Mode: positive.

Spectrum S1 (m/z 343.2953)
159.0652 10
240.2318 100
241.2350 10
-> Ion formula C19H39N2O3+; adduct and structure open. RT = 350 s.
Peak formulas, by exact mass: m/z 240.2318 C15H30NO+

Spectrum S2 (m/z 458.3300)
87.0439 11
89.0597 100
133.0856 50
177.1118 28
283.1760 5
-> Ion C21H48NO9+, likely [M+NH4]+ of C21H44O9; structure open. RT = 388 s.
Peak formulas, by exact mass: m/z 87.0439 C4H7O2+; m/z 89.0597 C4H9O2+; m/z 133.0856 C6H13O3+; m/z 177.1118 C8H17O4+; m/z 283.1760 C12H27O7+
Structure candidates for C21H44O9 [M+NH4]+, most likely first: CCCCOCC(C)OCCOCCOCCOCCOCCOCCOCCO (in silico) (0.10); CCCCCOCCOCCOCCOCCOCCOCCOCCOCCO (0.10); CCC(C)COCCOCCOCCOCCOCCOCCOCCOCCO (0.06); CC(C)CCOCCOCCOCCOCCOCCOCCOCCOCCO (0.05); other (0.69)

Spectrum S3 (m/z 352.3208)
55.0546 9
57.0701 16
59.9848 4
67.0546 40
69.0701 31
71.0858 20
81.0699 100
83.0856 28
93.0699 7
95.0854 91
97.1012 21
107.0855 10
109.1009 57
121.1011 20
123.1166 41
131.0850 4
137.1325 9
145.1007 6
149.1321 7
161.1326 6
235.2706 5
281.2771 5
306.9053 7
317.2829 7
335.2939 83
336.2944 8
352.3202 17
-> Ion formula C22H42NO2+; adduct and structure open. RT = 499 s.
Peak formulas, by exact mass: m/z 55.0546 C4H7+; m/z 57.0701 C4H9+; m/z 67.0546 C5H7+; m/z 69.0701 C5H9+; m/z 71.0858 C5H11+; m/z 81.0699 C6H9+; m/z 83.0856 C6H11+; m/z 93.0699 C7H9+; m/z 95.0854 C7H11+; m/z 97.1012 C7H13+; m/z 107.0855 C8H11+; m/z 109.1009 C8H13+; m/z 121.1011 C9H13+; m/z 123.1166 C9H15+; m/z 131.0850 C10H11+; m/z 137.1325 C10H17+; m/z 145.1007 C11H13+; m/z 149.1321 C11H17+; m/z 161.1326 C12H17+; m/z 317.2829 C22H37O+ loss of H2O + NH3; m/z 335.2939 C22H39O2+ loss of NH3; m/z 352.3202 precursor

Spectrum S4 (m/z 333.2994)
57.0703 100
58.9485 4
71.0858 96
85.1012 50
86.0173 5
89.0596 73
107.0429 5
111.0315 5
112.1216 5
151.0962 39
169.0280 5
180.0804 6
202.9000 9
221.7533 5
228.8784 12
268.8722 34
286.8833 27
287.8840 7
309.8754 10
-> Ion C19H41O4+, likely [M+H]+ of C19H40O4; structure open. RT = 469 s.
Peak formulas, by exact mass: m/z 57.0703 C4H9+; m/z 71.0858 C5H11+; m/z 85.1012 C6H13+; m/z 151.0962 C6H15O4+
Structure candidates for C19H40O4 [M+H]+, most likely first: 2-[2-(2-tridecoxyethoxy)ethoxy]ethanol, CCCCCCCCCCCCCOCCOCCOCCO (0.45); other (0.55)

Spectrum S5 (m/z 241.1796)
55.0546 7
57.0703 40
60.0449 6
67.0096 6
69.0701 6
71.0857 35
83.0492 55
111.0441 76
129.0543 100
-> Ion formula C14H25O3+; adduct and structure open. RT = 446 s.
Peak formulas, by exact mass: m/z 55.0546 C4H7+; m/z 57.0703 C4H9+; m/z 69.0701 C5H9+; m/z 71.0857 C5H11+; m/z 83.0492 C5H7O+; m/z 111.0441 C6H7O2+; m/z 129.0543 C6H9O3+

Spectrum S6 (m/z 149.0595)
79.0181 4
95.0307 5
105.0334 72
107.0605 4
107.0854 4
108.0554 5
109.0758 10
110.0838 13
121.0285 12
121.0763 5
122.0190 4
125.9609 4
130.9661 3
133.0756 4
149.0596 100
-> Ion C9H9O2+, likely [M+H]+ of C9H8O2; structure open. RT = 408 s.
Peak formulas, by exact mass: m/z 79.0181 C5H3O+ loss of C4H6O; m/z 105.0334 C7H5O+ loss of C2H4O; m/z 121.0285 C7H5O2+ loss of C2H4; m/z 149.0596 precursor
Structure candidates for C9H8O2 [M+H]+, most likely first: Vinyl benzoate, C=COC(=O)c1ccccc1 (0.36); 4,5-dihydrochromen-8-one, O=C1C=CCC2=C1OC=CC2 (0.06); other (0.58)

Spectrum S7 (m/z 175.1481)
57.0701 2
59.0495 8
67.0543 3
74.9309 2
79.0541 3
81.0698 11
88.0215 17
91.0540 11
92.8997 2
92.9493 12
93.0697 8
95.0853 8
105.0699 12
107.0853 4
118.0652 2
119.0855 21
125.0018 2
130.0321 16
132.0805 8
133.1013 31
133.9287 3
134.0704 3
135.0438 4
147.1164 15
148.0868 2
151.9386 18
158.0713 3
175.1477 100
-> Ion formula C13H19+; adduct and structure open. RT = 347 s.
Peak formulas, by exact mass: m/z 57.0701 C4H9+; m/z 67.0543 C5H7+; m/z 79.0541 C6H7+ loss of C7H12; m/z 81.0698 C6H9+ loss of C7H10; m/z 91.0540 C7H7+ loss of C6H12; m/z 93.0697 C7H9+ loss of C6H10; m/z 95.0853 C7H11+ loss of C6H8; m/z 105.0699 C8H9+ loss of C5H10; m/z 107.0853 C8H11+ loss of C5H8; m/z 119.0855 C9H11+ loss of C4H8; m/z 133.1013 C10H13+ loss of C3H6; m/z 147.1164 C11H15+ loss of C2H4; m/z 175.1477 precursor

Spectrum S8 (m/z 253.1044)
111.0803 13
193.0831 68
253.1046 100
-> Ion formula C11H18NaO5+; adduct and structure open. RT = 277 s.
Peak formulas, by exact mass: m/z 111.0803 C7H11O+; m/z 193.0831 C9H14NaO3+ loss of C2H4O2; m/z 253.1046 precursor
Structure candidates for C11H18O5 [M+Na]+, most likely first: (2-acetyl-6-hydroxy-3,5-dimethyloxan-4-yl) acetate, CC(=O)OC1C(C)C(O)OC(C(C)=O)C1C (0.06); COC(=O)C1OC(C)CC(C)C1OC(C)=O (0.04); other (0.90)

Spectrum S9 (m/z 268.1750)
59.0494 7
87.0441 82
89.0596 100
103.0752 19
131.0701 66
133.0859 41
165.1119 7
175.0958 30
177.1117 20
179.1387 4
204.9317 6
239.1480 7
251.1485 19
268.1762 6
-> Ion formula C11H26NO6+; adduct and structure open. RT = 215 s.
Peak formulas, by exact mass: m/z 59.0494 C3H7O+; m/z 87.0441 C4H7O2+; m/z 89.0596 C4H9O2+; m/z 103.0752 C5H11O2+; m/z 131.0701 C6H11O3+; m/z 133.0859 C6H13O3+; m/z 165.1119 C7H17O4+; m/z 175.0958 C8H15O4+ loss of C3H11NO2; m/z 177.1117 C8H17O4+ loss of C3H9NO2; m/z 239.1480 C10H23O6+ loss of CH3N; m/z 251.1485 C11H23O6+ loss of NH3; m/z 268.1762 precursor

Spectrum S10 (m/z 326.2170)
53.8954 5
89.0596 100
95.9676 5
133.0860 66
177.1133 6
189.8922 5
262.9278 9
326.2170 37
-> Ion C14H32NO7+, likely [M+NH4]+ of C14H28O7; structure open. RT = 238 s.
Peak formulas, by exact mass: m/z 89.0596 C4H9O2+; m/z 133.0860 C6H13O3+; m/z 326.2170 precursor
Structure candidates, most likely first: 21-Crown-7, C1COCCOCCOCCOCCOCCOCCO1 as [M+NH4]+ (0.45); C=COCCOCCOCCOCCOCCOCCO as [M+NH4]+ (0.12); 2-methyl-1,3,6,9,12,15,18-heptaoxacycloicosane, CC1OCCOCCOCCOCCOCCOCCO1 as [M+NH4]+ (0.07); NCCOCCOCCOCCOCCOCCOCCO as [M+H]+ (0.03); other (0.33)

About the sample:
Source given for the study: food fermentation metagenome
MS platform: Q Exactive
Preparation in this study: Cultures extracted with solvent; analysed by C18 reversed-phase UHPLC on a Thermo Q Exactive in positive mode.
Method: C18 RP-UHPLC positive, Q Exactive
Data set: cheese cultures - Jan 2018
MassIVE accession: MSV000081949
